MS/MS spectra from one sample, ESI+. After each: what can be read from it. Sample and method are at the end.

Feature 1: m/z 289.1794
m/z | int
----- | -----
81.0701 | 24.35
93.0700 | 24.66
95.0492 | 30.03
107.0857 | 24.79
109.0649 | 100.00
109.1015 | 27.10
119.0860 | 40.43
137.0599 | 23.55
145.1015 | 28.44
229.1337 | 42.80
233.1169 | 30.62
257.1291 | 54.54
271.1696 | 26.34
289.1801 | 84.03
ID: Ion formula C18H25O3+; adduct and structure open. Eluted at 2.8 min.
Assigned peaks: 81.0701 = C6H9+; 93.0700 = C7H9+; 95.0492 = C6H7O+; 107.0857 = C8H11+; 109.0649 = C7H9O+; 109.1015 = C8H13+; 119.0860 = C9H11+; 137.0599 = C8H9O2+; 145.1015 = C11H13+; 233.1169 = C14H17O3+ (loss of C4H8); 271.1696 = C18H23O2+ (loss of H2O); 289.1801 = C18H25O3+ precursor

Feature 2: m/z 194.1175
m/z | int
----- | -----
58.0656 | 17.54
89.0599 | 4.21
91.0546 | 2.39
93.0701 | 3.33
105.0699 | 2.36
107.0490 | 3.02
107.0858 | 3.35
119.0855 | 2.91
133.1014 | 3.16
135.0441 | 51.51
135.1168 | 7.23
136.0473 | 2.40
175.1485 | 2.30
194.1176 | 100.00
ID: Ion formula C11H16NO2+; adduct and structure open. Eluted at 2.9 min.
Assigned peaks: 58.0656 = C3H8N+; 91.0546 = C7H7+; 93.0701 = C7H9+; 105.0699 = C8H9+ (loss of C3H7NO2); 107.0490 = C7H7O+ (loss of C4H9NO); 107.0858 = C8H11+ (loss of C3H5NO2); 119.0855 = C9H11+ (loss of C2H5NO2); 133.1014 = C10H13+ (loss of CH3NO2); 135.0441 = C8H7O2+ (loss of C3H9N); 135.1168 = C10H15+ (loss of CHNO2); 194.1176 = C11H16NO2+ precursor
Candidates for C11H16NO2 [M]+, with the chance of each: (4-carboxyphenyl)methyl-trimethylazanium, C[N+](C)(C)Cc1ccc(C(=O)O)cc1 (0.30); other (0.70)

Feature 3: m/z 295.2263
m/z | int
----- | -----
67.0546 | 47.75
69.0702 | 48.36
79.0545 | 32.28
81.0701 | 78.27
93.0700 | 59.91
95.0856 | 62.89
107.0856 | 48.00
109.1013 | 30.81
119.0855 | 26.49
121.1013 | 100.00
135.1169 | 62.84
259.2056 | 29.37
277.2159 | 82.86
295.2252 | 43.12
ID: Ion formula C18H31O3+; adduct and structure open. Eluted at 2.9 min.
Assigned peaks: 67.0546 = C5H7+; 69.0702 = C5H9+; 79.0545 = C6H7+; 81.0701 = C6H9+; 93.0700 = C7H9+; 95.0856 = C7H11+; 107.0856 = C8H11+; 109.1013 = C8H13+; 119.0855 = C9H11+; 121.1013 = C9H13+; 135.1169 = C10H15+; 259.2056 = C18H27O+ (loss of 2 H2O); 277.2159 = C18H29O2+ (loss of H2O); 295.2252 = C18H31O3+ precursor

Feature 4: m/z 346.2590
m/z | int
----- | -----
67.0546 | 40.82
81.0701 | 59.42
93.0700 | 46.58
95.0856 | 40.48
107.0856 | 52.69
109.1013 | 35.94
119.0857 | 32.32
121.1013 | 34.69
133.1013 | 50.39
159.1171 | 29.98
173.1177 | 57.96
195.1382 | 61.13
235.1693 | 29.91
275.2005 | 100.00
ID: Ion C18H36NO5+, likely [M+NH4]+ of C18H32O5; structure open. Eluted at 2.9 min.
Assigned peaks: 67.0546 = C5H7+; 81.0701 = C6H9+; 93.0700 = C7H9+; 95.0856 = C7H11+; 107.0856 = C8H11+; 109.1013 = C8H13+; 119.0857 = C9H11+; 121.1013 = C9H13+; 133.1013 = C10H13+; 159.1171 = C12H15+; 173.1177 = C9H17O3+; 235.1693 = C15H23O2+; 275.2005 = C18H27O2+ (loss of H9NO3)

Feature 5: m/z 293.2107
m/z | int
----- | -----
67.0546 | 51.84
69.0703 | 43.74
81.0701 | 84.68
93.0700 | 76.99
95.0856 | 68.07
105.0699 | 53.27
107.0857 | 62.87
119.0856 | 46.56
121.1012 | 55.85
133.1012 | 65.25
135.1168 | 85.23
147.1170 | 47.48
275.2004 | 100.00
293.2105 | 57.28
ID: Ion formula C18H29O3+; adduct and structure open. Eluted at 3.0 min.
Assigned peaks: 67.0546 = C5H7+; 69.0703 = C5H9+; 81.0701 = C6H9+; 93.0700 = C7H9+; 95.0856 = C7H11+; 105.0699 = C8H9+; 107.0857 = C8H11+; 119.0856 = C9H11+; 121.1012 = C9H13+; 133.1012 = C10H13+; 135.1168 = C10H15+; 147.1170 = C11H15+; 275.2004 = C18H27O2+ (loss of H2O); 293.2105 = C18H29O3+ precursor

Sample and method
Source given for the study: environmental samples
MS platform: Q Exactive
Preparation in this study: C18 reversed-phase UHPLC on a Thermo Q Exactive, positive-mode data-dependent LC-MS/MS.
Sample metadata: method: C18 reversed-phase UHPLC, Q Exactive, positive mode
Study: EMP 500 Metabolomics
